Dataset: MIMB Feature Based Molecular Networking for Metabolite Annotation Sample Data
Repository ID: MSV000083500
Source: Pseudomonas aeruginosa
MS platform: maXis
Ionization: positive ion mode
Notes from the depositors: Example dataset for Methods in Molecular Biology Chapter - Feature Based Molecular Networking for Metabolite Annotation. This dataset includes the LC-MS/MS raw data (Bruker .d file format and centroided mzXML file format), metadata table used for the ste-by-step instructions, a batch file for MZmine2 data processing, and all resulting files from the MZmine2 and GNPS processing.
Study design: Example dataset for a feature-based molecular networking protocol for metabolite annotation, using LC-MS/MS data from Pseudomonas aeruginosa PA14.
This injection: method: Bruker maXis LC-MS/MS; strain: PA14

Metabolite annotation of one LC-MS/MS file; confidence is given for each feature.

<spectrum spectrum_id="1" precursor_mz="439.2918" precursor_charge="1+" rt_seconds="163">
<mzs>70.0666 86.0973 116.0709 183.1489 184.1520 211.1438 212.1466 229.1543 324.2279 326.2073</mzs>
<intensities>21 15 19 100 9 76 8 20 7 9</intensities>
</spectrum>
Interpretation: C22H39N4O5+; most likely C22H38N4O5 as [M+H]+. No structure assigned. Class: Polypeptides.
Fragment ions: 326.2073 = C16H28N3O4+ (loss of C6H11NO); 324.2279 = C17H30N3O3+ (loss of C5H9NO2); 229.1543 = C11H21N2O3+; 211.1438 = C11H19N2O2+; 183.1489 = C10H19N2O+; 116.0709 = C5H10NO2+; 86.0973 = C5H12N+
Structure candidates for C22H38N4O5 [M+H]+, most likely first: CC(C)CC(N)C(=O)N1CCCC1C(=O)NC(CC(C)C)C(=O)N1CCCC1C(=O)O (in silico) 0.07; CCC(C)C(N)C(=O)N1CCCC1C(=O)NC(CC(C)C)C(=O)N1CCCC1C(=O)O (in silico) 0.04; CCC(C)C(NC(=O)C1CCCN1C(=O)C(N)CC(C)C)C(=O)N1CCCC1C(=O)O (in silico) 0.03; other 0.86

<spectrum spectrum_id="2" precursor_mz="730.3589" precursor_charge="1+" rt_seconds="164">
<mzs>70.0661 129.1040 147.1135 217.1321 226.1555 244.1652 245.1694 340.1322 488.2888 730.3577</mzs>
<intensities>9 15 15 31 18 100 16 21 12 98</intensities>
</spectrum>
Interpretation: C35H52N7O8S+; most likely C35H51N7O8S as [M+H]+. No structure assigned.
Fragment ions: 730.3577 = C35H52N7O8S+ (precursor); 244.1652 = C11H22N3O3+; 226.1555 = C11H20N3O2+; 147.1135 = C6H15N2O2+; 70.0661 = C4H8N+
Structure candidates for C35H51N7O8S [M+H]+, most likely first: CSCCC(NC(=O)C1CCC(=O)N1)C(=O)N1CCCC1C(=O)NC(Cc1ccccc1)C(=O)N1CCCC1C(=O)NC(CCCCN)C(=O)O (in silico) 0.23; other 0.77

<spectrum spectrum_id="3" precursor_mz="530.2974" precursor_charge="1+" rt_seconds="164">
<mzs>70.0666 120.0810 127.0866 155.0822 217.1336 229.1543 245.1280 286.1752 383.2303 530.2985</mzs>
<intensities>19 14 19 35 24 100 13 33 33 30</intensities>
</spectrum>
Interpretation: C27H40N5O6+; most likely C27H39N5O6 as [M+H]+. No structure assigned. Class: Polypeptides.
Fragment ions: 530.2985 = C27H40N5O6+ (precursor); 383.2303 = C18H31N4O5+ (loss of C9H9NO); 286.1752 = C13H24N3O4+; 245.1280 = C14H17N2O2+; 229.1543 = C11H21N2O3+; 217.1336 = C13H17N2O+; 155.0822 = C7H11N2O2+; 127.0866 = C6H11N2O+; 120.0810 = C8H10N+
Structure candidates for C27H39N5O6 [M+H]+, most likely first: CCC(C)C(NC(=O)C1CCCN1C(=O)CNC(=O)C1CCCN1C(=O)C(N)Cc1ccccc1)C(=O)O 0.30; CC(C)CC(NC(=O)C1CCCN1C(=O)CNC(=O)C1CCCN1C(=O)C(N)Cc1ccccc1)C(=O)O (in silico) 0.07; other 0.63

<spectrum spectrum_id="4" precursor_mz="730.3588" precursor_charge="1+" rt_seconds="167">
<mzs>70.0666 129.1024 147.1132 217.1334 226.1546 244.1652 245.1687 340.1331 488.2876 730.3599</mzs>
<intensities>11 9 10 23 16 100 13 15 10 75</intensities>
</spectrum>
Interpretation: C35H52N7O8S+; most likely C35H51N7O8S as [M+H]+. No structure assigned.
Fragment ions: 730.3599 = C35H52N7O8S+ (precursor); 244.1652 = C11H22N3O3+; 226.1546 = C11H20N3O2+; 217.1334 = C13H17N2O+; 147.1132 = C6H15N2O2+; 129.1024 = C6H13N2O+
Structure candidates for C35H51N7O8S [M+H]+, most likely first: CSCCC(NC(=O)C1CCC(=O)N1)C(=O)N1CCCC1C(=O)NC(Cc1ccccc1)C(=O)N1CCCC1C(=O)NC(CCCCN)C(=O)O (in silico) 0.23; other 0.77

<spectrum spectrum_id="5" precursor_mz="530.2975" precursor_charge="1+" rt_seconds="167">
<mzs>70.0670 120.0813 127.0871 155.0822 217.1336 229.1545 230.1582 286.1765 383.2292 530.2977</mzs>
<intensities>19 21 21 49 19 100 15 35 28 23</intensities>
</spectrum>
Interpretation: C27H40N5O6+; most likely C27H39N5O6 as [M+H]+. No structure assigned. Class: Polypeptides.
Fragment ions: 530.2977 = C27H40N5O6+ (precursor); 383.2292 = C18H31N4O5+ (loss of C9H9NO); 286.1765 = C13H24N3O4+; 229.1545 = C11H21N2O3+; 217.1336 = C13H17N2O+; 155.0822 = C7H11N2O2+; 127.0871 = C6H11N2O+; 120.0813 = C8H10N+
Structure candidates for C27H39N5O6 [M+H]+, most likely first: CCC(C)C(NC(=O)C1CCCN1C(=O)CNC(=O)C1CCCN1C(=O)C(N)Cc1ccccc1)C(=O)O 0.30; CC(C)CC(NC(=O)C1CCCN1C(=O)CNC(=O)C1CCCN1C(=O)C(N)Cc1ccccc1)C(=O)O (in silico) 0.07; other 0.63

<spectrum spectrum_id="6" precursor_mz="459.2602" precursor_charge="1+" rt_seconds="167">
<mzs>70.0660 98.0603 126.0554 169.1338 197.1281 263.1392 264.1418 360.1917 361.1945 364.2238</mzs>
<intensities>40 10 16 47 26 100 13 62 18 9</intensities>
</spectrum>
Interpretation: C24H35N4O5+; most likely C24H34N4O5 as [M+H]+. No structure assigned. Class: Polypeptides.
Fragment ions: 364.2238 = C19H30N3O4+ (loss of C5H5NO); 360.1917 = C19H26N3O4+ (loss of C5H9NO); 263.1392 = C14H19N2O3+ (loss of C10H16N2O2); 197.1281 = C10H17N2O2+; 169.1338 = C9H17N2O+; 126.0554 = C6H8NO2+; 98.0603 = C5H8NO+; 70.0660 = C4H8N+
Structure candidates for C24H34N4O5 [M+H]+, most likely first: CC(C)C(N)C(=O)N1CCCC1C(=O)N1CCCC1C(=O)NC(Cc1ccccc1)C(=O)O (in silico) 0.23; other 0.77

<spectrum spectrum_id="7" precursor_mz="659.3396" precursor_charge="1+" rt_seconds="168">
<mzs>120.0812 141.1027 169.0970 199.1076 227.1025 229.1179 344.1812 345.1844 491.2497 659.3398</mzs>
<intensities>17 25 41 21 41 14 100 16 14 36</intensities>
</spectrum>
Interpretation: C32H47N6O9+; most likely C32H46N6O9 as [M+H]+. No structure assigned. Class: Carboxylic acids and derivatives.
Fragment ions: 659.3398 = C32H47N6O9+ (precursor); 344.1812 = C15H26N3O6+; 229.1179 = C10H17N2O4+; 227.1025 = C10H15N2O4+; 199.1076 = C9H15N2O3+; 169.0970 = C8H13N2O2+; 141.1027 = C7H13N2O+; 120.0812 = C8H10N+
Structure candidates for C32H46N6O9 [M+H]+, most likely first: CC(N)C(=O)N1CCCC1C(=O)NC(Cc1ccccc1)C(=O)N1CCCC1C(=O)NC(CCC(=O)O)C(=O)NC(C(=O)O)C(C)C (in silico) 0.23; other 0.77

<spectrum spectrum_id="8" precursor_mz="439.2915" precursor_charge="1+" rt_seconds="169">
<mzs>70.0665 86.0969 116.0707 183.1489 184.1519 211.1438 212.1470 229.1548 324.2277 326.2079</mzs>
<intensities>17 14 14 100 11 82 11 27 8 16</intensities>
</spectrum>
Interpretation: C22H39N4O5+; most likely C22H38N4O5 as [M+H]+. No structure assigned. Class: Polypeptides.
Fragment ions: 326.2079 = C16H28N3O4+ (loss of C6H11NO); 324.2277 = C17H30N3O3+ (loss of C5H9NO2); 229.1548 = C11H21N2O3+; 211.1438 = C11H19N2O2+; 183.1489 = C10H19N2O+; 116.0707 = C5H10NO2+; 86.0969 = C5H12N+
Structure candidates for C22H38N4O5 [M+H]+, most likely first: CC(C)CC(N)C(=O)N1CCCC1C(=O)NC(CC(C)C)C(=O)N1CCCC1C(=O)O (in silico) 0.07; CCC(C)C(N)C(=O)N1CCCC1C(=O)NC(CC(C)C)C(=O)N1CCCC1C(=O)O (in silico) 0.04; CCC(C)C(NC(=O)C1CCCN1C(=O)C(N)CC(C)C)C(=O)N1CCCC1C(=O)O (in silico) 0.03; other 0.86

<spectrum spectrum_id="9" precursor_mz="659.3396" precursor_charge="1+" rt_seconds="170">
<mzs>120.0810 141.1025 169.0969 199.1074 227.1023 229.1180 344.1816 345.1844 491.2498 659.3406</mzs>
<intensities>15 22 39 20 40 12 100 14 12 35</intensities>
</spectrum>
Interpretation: C32H47N6O9+; most likely C32H46N6O9 as [M+H]+. No structure assigned. Class: Carboxylic acids and derivatives.
Fragment ions: 659.3406 = C32H47N6O9+ (precursor); 344.1816 = C15H26N3O6+; 229.1180 = C10H17N2O4+; 227.1023 = C10H15N2O4+; 199.1074 = C9H15N2O3+; 169.0969 = C8H13N2O2+; 141.1025 = C7H13N2O+; 120.0810 = C8H10N+
Structure candidates for C32H46N6O9 [M+H]+, most likely first: CC(N)C(=O)N1CCCC1C(=O)NC(Cc1ccccc1)C(=O)N1CCCC1C(=O)NC(CCC(=O)O)C(=O)NC(C(=O)O)C(C)C (in silico) 0.23; other 0.77

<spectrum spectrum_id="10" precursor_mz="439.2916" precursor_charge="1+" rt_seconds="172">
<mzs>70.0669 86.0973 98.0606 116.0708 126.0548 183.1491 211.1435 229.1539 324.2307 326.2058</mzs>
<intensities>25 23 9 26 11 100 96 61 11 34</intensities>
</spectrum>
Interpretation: C22H39N4O5+; most likely C22H38N4O5 as [M+H]+. No structure assigned. Class: Polypeptides.
Fragment ions: 326.2058 = C16H28N3O4+ (loss of C6H11NO); 229.1539 = C11H21N2O3+; 211.1435 = C11H19N2O2+; 183.1491 = C10H19N2O+; 126.0548 = C6H8NO2+; 116.0708 = C5H10NO2+; 98.0606 = C5H8NO+; 86.0973 = C5H12N+
Structure candidates for C22H38N4O5 [M+H]+, most likely first: CC(C)CC(N)C(=O)N1CCCC1C(=O)NC(CC(C)C)C(=O)N1CCCC1C(=O)O (in silico) 0.07; CCC(C)C(N)C(=O)N1CCCC1C(=O)NC(CC(C)C)C(=O)N1CCCC1C(=O)O (in silico) 0.04; CCC(C)C(NC(=O)C1CCCN1C(=O)C(N)CC(C)C)C(=O)N1CCCC1C(=O)O (in silico) 0.03; other 0.86

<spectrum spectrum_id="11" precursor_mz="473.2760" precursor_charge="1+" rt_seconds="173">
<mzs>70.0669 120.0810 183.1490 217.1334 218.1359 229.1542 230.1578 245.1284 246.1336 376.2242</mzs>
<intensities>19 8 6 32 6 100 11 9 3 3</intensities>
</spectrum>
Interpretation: C25H37N4O5+; most likely C25H36N4O5 as [M+H]+. No structure assigned. Class: Polypeptides.
Fragment ions: 245.1284 = C14H17N2O2+; 229.1542 = C11H21N2O3+; 217.1334 = C13H17N2O+; 183.1490 = C10H19N2O+; 120.0810 = C8H10N+
Structure candidates for C25H36N4O5 [M+H]+, most likely first: CCC(C)C(NC(=O)C1CCCN1C(=O)C(Cc1ccccc1)NC(=O)C1CCCN1)C(=O)O (in silico) 0.19; CC(C)CC(NC(=O)C1CCCN1C(=O)C(Cc1ccccc1)NC(=O)C1CCCN1)C(=O)O (in silico) 0.03; other 0.78

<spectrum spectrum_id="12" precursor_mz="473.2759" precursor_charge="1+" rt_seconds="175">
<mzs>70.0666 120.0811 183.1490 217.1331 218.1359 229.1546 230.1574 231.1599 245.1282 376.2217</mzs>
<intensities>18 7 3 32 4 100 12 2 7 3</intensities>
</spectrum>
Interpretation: The ion is C25H37N4O5+. Class: Polypeptides.
Fragment ions: 245.1282 = C14H17N2O2+; 229.1546 = C11H21N2O3+; 217.1331 = C13H17N2O+; 120.0811 = C8H10N+

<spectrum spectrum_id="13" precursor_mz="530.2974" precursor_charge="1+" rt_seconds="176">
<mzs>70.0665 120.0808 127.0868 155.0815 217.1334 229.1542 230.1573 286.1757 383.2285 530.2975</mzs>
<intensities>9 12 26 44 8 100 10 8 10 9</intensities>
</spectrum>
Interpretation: C27H40N5O6+; most likely C27H39N5O6 as [M+H]+. No structure assigned. Class: Polypeptides.
Fragment ions: 530.2975 = C27H40N5O6+ (precursor); 383.2285 = C18H31N4O5+ (loss of C9H9NO); 286.1757 = C13H24N3O4+; 229.1542 = C11H21N2O3+; 217.1334 = C13H17N2O+; 155.0815 = C7H11N2O2+; 127.0868 = C6H11N2O+; 120.0808 = C8H10N+
Structure candidates for C27H39N5O6 [M+H]+, most likely first: CCC(C)C(NC(=O)C1CCCN1C(=O)C(Cc1ccccc1)NC(=O)C1CCCN1C(=O)CN)C(=O)O 0.49; CC(C)CC(NC(=O)C1CCCN1C(=O)C(Cc1ccccc1)NC(=O)C1CCCN1C(=O)CN)C(=O)O 0.21; other 0.30

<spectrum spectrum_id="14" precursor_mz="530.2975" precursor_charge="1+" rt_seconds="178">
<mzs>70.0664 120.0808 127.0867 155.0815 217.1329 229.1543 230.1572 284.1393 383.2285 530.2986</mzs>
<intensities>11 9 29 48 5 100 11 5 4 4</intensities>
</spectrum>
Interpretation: C27H40N5O6+; most likely C27H39N5O6 as [M+H]+. No structure assigned. Class: Polypeptides.
Fragment ions: 530.2986 = C27H40N5O6+ (precursor); 383.2285 = C18H31N4O5+ (loss of C9H9NO); 284.1393 = C16H18N3O2+; 229.1543 = C11H21N2O3+; 155.0815 = C7H11N2O2+; 127.0867 = C6H11N2O+; 120.0808 = C8H10N+; 70.0664 = C4H8N+
Structure candidates for C27H39N5O6 [M+H]+, most likely first: CCC(C)C(NC(=O)C1CCCN1C(=O)C(Cc1ccccc1)NC(=O)C1CCCN1C(=O)CN)C(=O)O 0.49; CC(C)CC(NC(=O)C1CCCN1C(=O)C(Cc1ccccc1)NC(=O)C1CCCN1C(=O)CN)C(=O)O 0.21; other 0.30

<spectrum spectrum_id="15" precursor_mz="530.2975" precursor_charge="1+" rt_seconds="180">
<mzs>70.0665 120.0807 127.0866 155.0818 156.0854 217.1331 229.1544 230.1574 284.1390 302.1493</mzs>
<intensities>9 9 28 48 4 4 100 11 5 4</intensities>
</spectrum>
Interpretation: C27H40N5O6+; most likely C27H39N5O6 as [M+H]+. No structure assigned. Class: Polypeptides.
Fragment ions: 302.1493 = C16H20N3O3+; 284.1390 = C16H18N3O2+; 229.1544 = C11H21N2O3+; 217.1331 = C13H17N2O+; 155.0818 = C7H11N2O2+; 127.0866 = C6H11N2O+; 120.0807 = C8H10N+
Structure candidates for C27H39N5O6 [M+H]+, most likely first: CCC(C)C(NC(=O)C1CCCN1C(=O)C(Cc1ccccc1)NC(=O)C1CCCN1C(=O)CN)C(=O)O 0.49; CC(C)CC(NC(=O)C1CCCN1C(=O)C(Cc1ccccc1)NC(=O)C1CCCN1C(=O)CN)C(=O)O 0.21; other 0.30

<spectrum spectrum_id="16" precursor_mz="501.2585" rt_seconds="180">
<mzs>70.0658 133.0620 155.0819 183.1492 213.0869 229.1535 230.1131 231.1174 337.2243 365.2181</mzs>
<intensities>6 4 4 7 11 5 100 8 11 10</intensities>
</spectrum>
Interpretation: Unassigned.

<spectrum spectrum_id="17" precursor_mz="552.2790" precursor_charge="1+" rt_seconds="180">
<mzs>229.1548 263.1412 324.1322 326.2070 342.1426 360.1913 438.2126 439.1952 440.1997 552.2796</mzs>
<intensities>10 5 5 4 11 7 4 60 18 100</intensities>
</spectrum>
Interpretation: C27H39N5NaO6+; most likely C27H39N5O6 as [M+Na]+. No structure assigned. Class: Polypeptides.
Fragment ions: 552.2796 = C27H39N5NaO6+ (precursor); 439.1952 = C21H28N4NaO5+ (loss of C6H11NO); 229.1548 = C11H21N2O3+
Structure candidates for C27H39N5O6 [M+Na]+, most likely first: CCC(C)C(NC(=O)C1CCCN1C(=O)C(Cc1ccccc1)NC(=O)C1CCCN1C(=O)CN)C(=O)O 0.48; CC(C)CC(NC(=O)C1CCCN1C(=O)C(Cc1ccccc1)NC(=O)C1CCCN1C(=O)CN)C(=O)O 0.11; other 0.41

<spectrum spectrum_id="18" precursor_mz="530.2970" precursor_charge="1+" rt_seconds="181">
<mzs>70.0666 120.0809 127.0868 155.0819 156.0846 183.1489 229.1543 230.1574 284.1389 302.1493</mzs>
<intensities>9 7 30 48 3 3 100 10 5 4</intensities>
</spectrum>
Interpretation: C27H40N5O6+; most likely C27H39N5O6 as [M+H]+. No structure assigned. Class: Polypeptides.
Fragment ions: 302.1493 = C16H20N3O3+; 284.1389 = C16H18N3O2+; 229.1543 = C11H21N2O3+; 155.0819 = C7H11N2O2+; 127.0868 = C6H11N2O+; 120.0809 = C8H10N+
Structure candidates for C27H39N5O6 [M+H]+, most likely first: CCC(C)C(NC(=O)C1CCCN1C(=O)C(Cc1ccccc1)NC(=O)C1CCCN1C(=O)CN)C(=O)O 0.49; CC(C)CC(NC(=O)C1CCCN1C(=O)C(Cc1ccccc1)NC(=O)C1CCCN1C(=O)CN)C(=O)O 0.21; other 0.30

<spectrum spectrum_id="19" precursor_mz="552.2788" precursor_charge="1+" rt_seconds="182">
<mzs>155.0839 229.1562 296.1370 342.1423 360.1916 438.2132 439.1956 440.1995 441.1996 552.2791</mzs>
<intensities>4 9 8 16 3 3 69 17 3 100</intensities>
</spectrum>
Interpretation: C27H39N5NaO6+; most likely C27H39N5O6 as [M+Na]+. No structure assigned. Class: Polypeptides.
Structure candidates for C27H39N5O6 [M+Na]+, most likely first: CCC(C)C(NC(=O)C1CCCN1C(=O)C(Cc1ccccc1)NC(=O)C1CCCN1C(=O)CN)C(=O)O 0.48; CC(C)CC(NC(=O)C1CCCN1C(=O)C(Cc1ccccc1)NC(=O)C1CCCN1C(=O)CN)C(=O)O 0.11; other 0.41

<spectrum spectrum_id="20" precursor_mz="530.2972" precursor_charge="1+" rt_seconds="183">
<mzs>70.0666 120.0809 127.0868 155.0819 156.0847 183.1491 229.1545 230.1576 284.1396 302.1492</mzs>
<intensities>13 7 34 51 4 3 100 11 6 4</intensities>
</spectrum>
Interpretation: C27H40N5O6+; most likely C27H39N5O6 as [M+H]+. No structure assigned. Class: Polypeptides.
Fragment ions: 302.1492 = C16H20N3O3+; 284.1396 = C16H18N3O2+; 229.1545 = C11H21N2O3+; 155.0819 = C7H11N2O2+; 127.0868 = C6H11N2O+; 120.0809 = C8H10N+
Structure candidates for C27H39N5O6 [M+H]+, most likely first: CCC(C)C(NC(=O)C1CCCN1C(=O)C(Cc1ccccc1)NC(=O)C1CCCN1C(=O)CN)C(=O)O 0.49; CC(C)CC(NC(=O)C1CCCN1C(=O)C(Cc1ccccc1)NC(=O)C1CCCN1C(=O)CN)C(=O)O 0.21; other 0.30

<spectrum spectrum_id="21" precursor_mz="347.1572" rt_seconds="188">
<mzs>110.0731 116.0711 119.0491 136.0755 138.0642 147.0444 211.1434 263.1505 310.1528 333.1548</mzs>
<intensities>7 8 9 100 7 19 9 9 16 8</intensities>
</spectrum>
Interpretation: No confident match or formula.

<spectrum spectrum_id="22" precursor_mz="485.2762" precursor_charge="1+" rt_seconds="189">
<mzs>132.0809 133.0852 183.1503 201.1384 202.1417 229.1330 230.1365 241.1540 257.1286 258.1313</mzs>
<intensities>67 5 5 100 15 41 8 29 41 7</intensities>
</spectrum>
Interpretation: C26H37N4O5+; most likely C26H36N4O5 as [M+H]+. No structure assigned. Class: Carboxylic acids and derivatives.
Fragment ions: 257.1286 = C15H17N2O2+; 241.1540 = C12H21N2O3+; 229.1330 = C14H17N2O+; 201.1384 = C13H17N2+; 183.1503 = C10H19N2O+; 132.0809 = C9H10N+

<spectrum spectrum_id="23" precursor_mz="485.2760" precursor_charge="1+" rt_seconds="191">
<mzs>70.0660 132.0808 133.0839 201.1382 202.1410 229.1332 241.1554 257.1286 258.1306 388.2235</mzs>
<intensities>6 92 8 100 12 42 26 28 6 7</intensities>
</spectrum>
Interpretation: C26H37N4O5+; most likely C26H36N4O5 as [M+H]+. No structure assigned. Class: Carboxylic acids and derivatives.
Fragment ions: 388.2235 = C21H30N3O4+ (loss of C5H7NO); 257.1286 = C15H17N2O2+; 241.1554 = C12H21N2O3+; 229.1332 = C14H17N2O+; 201.1382 = C13H17N2+; 132.0808 = C9H10N+; 70.0660 = C4H8N+

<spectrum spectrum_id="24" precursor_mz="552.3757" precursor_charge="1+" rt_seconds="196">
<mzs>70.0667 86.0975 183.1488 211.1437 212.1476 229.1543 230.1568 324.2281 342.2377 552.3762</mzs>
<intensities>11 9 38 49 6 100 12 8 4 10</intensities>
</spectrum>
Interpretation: C28H50N5O6+; most likely C28H49N5O6 as [M+H]+. No structure assigned. Class: Carboxylic acids and derivatives.
Fragment ions: 552.3762 = C28H50N5O6+ (precursor); 324.2281 = C17H30N3O3+; 229.1543 = C11H21N2O3+; 211.1437 = C11H19N2O2+; 183.1488 = C10H19N2O+; 86.0975 = C5H12N+
Structure candidates for C28H49N5O6 [M+H]+, most likely first: CC(C)CC(N)C(=O)N1CCCC1C(=O)NC(CC(C)C)C(=O)N1CCCC1C(=O)NC(CC(C)C)C(=O)O 0.33; CCC(C)C(N)C(=O)N1CCCC1C(=O)NC(C(=O)N1CCCC1C(=O)NC(C(=O)O)C(C)CC)C(C)CC (in silico) 0.10; other 0.57

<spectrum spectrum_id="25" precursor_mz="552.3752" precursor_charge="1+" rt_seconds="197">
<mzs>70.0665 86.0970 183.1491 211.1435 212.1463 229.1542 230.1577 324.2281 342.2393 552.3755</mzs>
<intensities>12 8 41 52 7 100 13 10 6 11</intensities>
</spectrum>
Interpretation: C28H50N5O6+; most likely C28H49N5O6 as [M+H]+. No structure assigned. Class: Carboxylic acids and derivatives.
Fragment ions: 552.3755 = C28H50N5O6+ (precursor); 342.2393 = C17H32N3O4+; 324.2281 = C17H30N3O3+; 229.1542 = C11H21N2O3+; 183.1491 = C10H19N2O+; 86.0970 = C5H12N+
Structure candidates for C28H49N5O6 [M+H]+, most likely first: CC(C)CC(N)C(=O)N1CCCC1C(=O)NC(CC(C)C)C(=O)N1CCCC1C(=O)NC(CC(C)C)C(=O)O 0.33; CCC(C)C(N)C(=O)N1CCCC1C(=O)NC(C(=O)N1CCCC1C(=O)NC(C(=O)O)C(C)CC)C(C)CC (in silico) 0.10; other 0.57

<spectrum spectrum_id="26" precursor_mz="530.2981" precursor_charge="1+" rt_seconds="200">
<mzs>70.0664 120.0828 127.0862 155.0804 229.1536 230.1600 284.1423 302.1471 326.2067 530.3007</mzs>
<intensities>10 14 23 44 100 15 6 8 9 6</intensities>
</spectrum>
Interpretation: C27H40N5O6+; most likely C27H39N5O6 as [M+H]+. No structure assigned. Class: Polypeptides.
Fragment ions: 530.3007 = C27H40N5O6+ (precursor); 326.2067 = C16H28N3O4+; 302.1471 = C11H20N5O5+; 284.1423 = C21H18N+; 155.0804 = C5H9N5O+•; 127.0862 = C6H11N2O+; 70.0664 = C4H8N+
Structure candidates for C27H39N5O6 [M+H]+, most likely first: CCC(C)C(NC(=O)C1CCCN1C(=O)C(Cc1ccccc1)NC(=O)C1CCCN1C(=O)CN)C(=O)O 0.49; CC(C)CC(NC(=O)C1CCCN1C(=O)C(Cc1ccccc1)NC(=O)C1CCCN1C(=O)CN)C(=O)O 0.21; other 0.30

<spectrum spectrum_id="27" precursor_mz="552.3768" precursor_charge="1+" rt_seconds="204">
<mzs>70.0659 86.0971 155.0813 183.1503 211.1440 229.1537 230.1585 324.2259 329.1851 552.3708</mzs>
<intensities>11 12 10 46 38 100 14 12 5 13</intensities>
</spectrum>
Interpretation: C28H50N5O6+; most likely C28H49N5O6 as [M+H]+. No structure assigned.
Fragment ions: 552.3708 = C28H50N5O6+ (precursor); 324.2259 = C12H30N5O5+; 211.1440 = C11H19N2O2+; 183.1503 = C10H19N2O+; 155.0813 = C7H11N2O2+; 86.0971 = C5H12N+; 70.0659 = C4H8N+
Structure candidates for C28H49N5O6 [M+H]+, most likely first: CCC(C)C(N)C(=O)N1CCCC1C(=O)NC(C(=O)N1CCCC1C(=O)NC(C(=O)O)C(C)CC)C(C)CC (in silico) 0.10; CC(C)CC(N)C(=O)N1CCCC1C(=O)NC(CC(C)C)C(=O)N1CCCC1C(=O)NC(CC(C)C)C(=O)O 0.04; other 0.86

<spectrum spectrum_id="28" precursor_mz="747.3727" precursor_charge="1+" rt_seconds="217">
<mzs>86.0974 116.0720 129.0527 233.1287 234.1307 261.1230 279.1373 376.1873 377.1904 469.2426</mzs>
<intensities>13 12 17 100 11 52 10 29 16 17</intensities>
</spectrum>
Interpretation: C39H51N6O9+; most likely C39H50N6O9 as [M+H]+. No structure assigned. Class: Polypeptides.
Fragment ions: 376.1873 = C19H26N3O5+; 261.1230 = C14H17N2O3+; 233.1287 = C13H17N2O2+; 116.0720 = C5H10NO2+; 86.0974 = C5H12N+

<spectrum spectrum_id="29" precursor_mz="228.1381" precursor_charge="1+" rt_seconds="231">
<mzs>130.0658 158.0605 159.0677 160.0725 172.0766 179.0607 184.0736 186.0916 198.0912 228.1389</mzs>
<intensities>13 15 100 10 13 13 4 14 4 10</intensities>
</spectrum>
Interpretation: C15H18NO+; most likely C15H17NO as [M+H]+. No structure assigned. Class: Quinolines and derivatives.
Fragment ions: 228.1389 = C15H18NO+ (precursor); 198.0912 = C13H12NO+ (loss of C2H6); 186.0916 = C12H12NO+ (loss of C3H6); 172.0766 = C11H10NO+ (loss of C4H8); 159.0677 = C10H9NO+•; 158.0605 = C10H8NO+ (loss of C5H10); 130.0658 = C9H8N+ (loss of C6H10O)
Structure candidates for C15H17NO [M+H]+, most likely first: 2-[(E)-3-methylpent-2-enyl]-1H-quinolin-4-one, CCC(C)=CCc1cc(=O)c2ccccc2[nH]1 0.18; CCCC=CCc1cc(=O)c2ccccc2[nH]1 (in silico) 0.07; other 0.75

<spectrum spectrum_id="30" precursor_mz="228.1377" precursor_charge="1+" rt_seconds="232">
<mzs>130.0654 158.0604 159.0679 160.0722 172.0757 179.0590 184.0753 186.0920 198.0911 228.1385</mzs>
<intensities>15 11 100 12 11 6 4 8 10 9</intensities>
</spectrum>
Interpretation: C15H18NO+; most likely C15H17NO as [M+H]+. No structure assigned. Class: Quinolines and derivatives.
Fragment ions: 228.1385 = C15H18NO+ (precursor); 198.0911 = C13H12NO+ (loss of C2H6); 186.0920 = C12H12NO+ (loss of C3H6); 184.0753 = C12H10NO+ (loss of C3H8); 172.0757 = C11H10NO+ (loss of C4H8); 159.0679 = C10H9NO+•; 158.0604 = C10H8NO+ (loss of C5H10); 130.0654 = C9H8N+ (loss of C6H10O)
Structure candidates for C15H17NO [M+H]+, most likely first: 2-[(E)-3-methylpent-2-enyl]-1H-quinolin-4-one, CCC(C)=CCc1cc(=O)c2ccccc2[nH]1 0.18; CCCC=CCc1cc(=O)c2ccccc2[nH]1 (in silico) 0.07; other 0.75

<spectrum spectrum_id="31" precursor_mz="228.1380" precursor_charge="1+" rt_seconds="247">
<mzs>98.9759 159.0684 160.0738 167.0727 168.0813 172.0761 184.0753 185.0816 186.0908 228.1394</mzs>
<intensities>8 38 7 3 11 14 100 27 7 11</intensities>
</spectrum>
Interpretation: The ion is best explained as C15H18NO+.
Fragment ions: 228.1394 = C15H18NO+ (precursor); 186.0908 = C12H12NO+ (loss of C3H6); 184.0753 = C12H10NO+ (loss of C3H8); 172.0761 = C11H10NO+ (loss of C4H8); 168.0813 = C12H10N+ (loss of C3H8O); 159.0684 = C10H9NO+•

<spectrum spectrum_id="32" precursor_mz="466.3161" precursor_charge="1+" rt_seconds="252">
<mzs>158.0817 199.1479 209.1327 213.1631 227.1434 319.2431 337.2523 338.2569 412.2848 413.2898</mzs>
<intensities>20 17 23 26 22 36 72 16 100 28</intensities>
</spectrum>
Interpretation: Putatively glycocholic acid (C26H43NO6, [M+H]+): CC(CCC(O)=NCC(=O)O)C1CCC2C3C(O)CC4CC(O)CCC4(C)C3CC(O)C12C. Belongs to Steroids and steroid derivatives.
Fragment ions: 412.2848 = C26H38NO3+ (loss of 3 H2O); 337.2523 = C24H33O+ (loss of C2H11NO5); 319.2431 = C24H31+ (loss of C2H13NO6); 227.1434 = C16H19O+; 213.1631 = C16H21+; 209.1327 = C16H17+; 199.1479 = C15H19+; 158.0817 = C7H12NO3+ (*C(C)CCC(O)=NCC(=O)O)

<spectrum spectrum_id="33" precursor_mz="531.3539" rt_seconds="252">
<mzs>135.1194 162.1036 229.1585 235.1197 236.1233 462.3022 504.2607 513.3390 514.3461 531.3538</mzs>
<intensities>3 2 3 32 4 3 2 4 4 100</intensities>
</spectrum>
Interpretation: Not annotated.

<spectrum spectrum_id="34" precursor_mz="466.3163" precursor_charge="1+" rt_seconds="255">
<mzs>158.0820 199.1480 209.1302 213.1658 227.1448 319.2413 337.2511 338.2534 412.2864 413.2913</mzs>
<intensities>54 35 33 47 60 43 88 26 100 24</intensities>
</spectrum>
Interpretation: Tentative: glycocholic acid (C26H43NO6, [M+H]+), CC(CCC(O)=NCC(=O)O)C1CCC2C3C(O)CC4CC(O)CCC4(C)C3CC(O)C12C, or a close isomer. Class: Lipids and lipid-like molecules > Steroids and steroid derivatives.
Fragment ions: 412.2864 = C26H38NO3+ (loss of 3 H2O); 337.2511 = C24H33O+ (loss of C2H11NO5); 319.2413 = C24H31+ (loss of C2H13NO6); 227.1448 = C16H19O+; 213.1658 = C16H21+; 199.1480 = C15H19+; 158.0820 = C7H12NO3+

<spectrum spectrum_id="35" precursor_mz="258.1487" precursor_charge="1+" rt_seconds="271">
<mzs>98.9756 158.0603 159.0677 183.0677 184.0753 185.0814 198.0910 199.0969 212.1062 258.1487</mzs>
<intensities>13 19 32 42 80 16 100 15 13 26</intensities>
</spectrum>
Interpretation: Level 3: related to the [M+H]+ ion of a known compound, CCCCCC=CCc1c(C)c(O)c2ccccc2[n+]1[O-], with -C2H4 (-28.0313 Da). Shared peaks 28, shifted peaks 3. That gives C16H19NO2 ([M+H]+). The scaffold is a hypothesis.
Fragment ions: 258.1487 = C16H20NO2+ (precursor); 212.1062 = C14H14NO+ (loss of C2H6O); 198.0910 = C13H12NO+ (loss of C3H8O); 184.0753 = C12H10NO+ (loss of C4H10O); 183.0677 = C12H9NO+•; 159.0677 = C10H9NO+•; 158.0603 = C10H8NO+ (loss of C6H12O)

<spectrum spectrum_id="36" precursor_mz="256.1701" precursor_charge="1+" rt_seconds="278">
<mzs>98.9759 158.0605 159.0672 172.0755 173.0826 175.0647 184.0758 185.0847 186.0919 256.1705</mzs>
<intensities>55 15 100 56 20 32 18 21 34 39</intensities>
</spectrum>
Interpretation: The ion is C17H22NO+. Class: Quinolines and derivatives.
Fragment ions: 256.1705 = C17H22NO+ (precursor); 186.0919 = C12H12NO+ (loss of C5H10); 185.0847 = C12H11NO+•; 184.0758 = C12H10NO+ (loss of C5H12); 172.0755 = C11H10NO+ (loss of C6H12); 159.0672 = C10H9NO+•; 158.0605 = C10H8NO+ (loss of C7H14)

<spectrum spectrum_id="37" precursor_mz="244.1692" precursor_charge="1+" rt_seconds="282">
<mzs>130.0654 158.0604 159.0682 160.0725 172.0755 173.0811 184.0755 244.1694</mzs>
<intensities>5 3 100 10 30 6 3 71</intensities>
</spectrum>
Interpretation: [M+H]+ of C16H21NO: HHQ, CCCCCCCc1cc(=O)c2ccccc2[nH]1. Class: Quinolines and derivatives.
Fragment ions: 244.1694 = C16H22NO+ (precursor); 172.0755 = C11H10NO+ (*CCc1cc(=O)c2ccccc2[nH]1); 159.0682 = C10H9NO+•; 130.0654 = C9H8N+ (loss of C7H14O)
Structure candidates for C16H21NO [M+H]+, most likely first: HHQ, CCCCCCCc1cc(=O)c2ccccc2[nH]1 1.00; other 0.00

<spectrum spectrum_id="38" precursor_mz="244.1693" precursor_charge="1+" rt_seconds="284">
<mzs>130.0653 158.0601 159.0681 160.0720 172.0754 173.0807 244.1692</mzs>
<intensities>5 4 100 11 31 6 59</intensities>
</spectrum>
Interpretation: [M+H]+ of C16H21NO: HHQ, CCCCCCCc1cc(=O)c2ccccc2[nH]1. Class: Quinolines and derivatives.
Fragment ions: 244.1692 = C16H22NO+ (precursor); 172.0754 = C11H10NO+ (*CCc1cc(=O)c2ccccc2[nH]1); 159.0681 = C10H9NO+•; 130.0653 = C9H8N+ (loss of C7H14O)
Structure candidates for C16H21NO [M+H]+, most likely first: HHQ, CCCCCCCc1cc(=O)c2ccccc2[nH]1 1.00; other 0.00
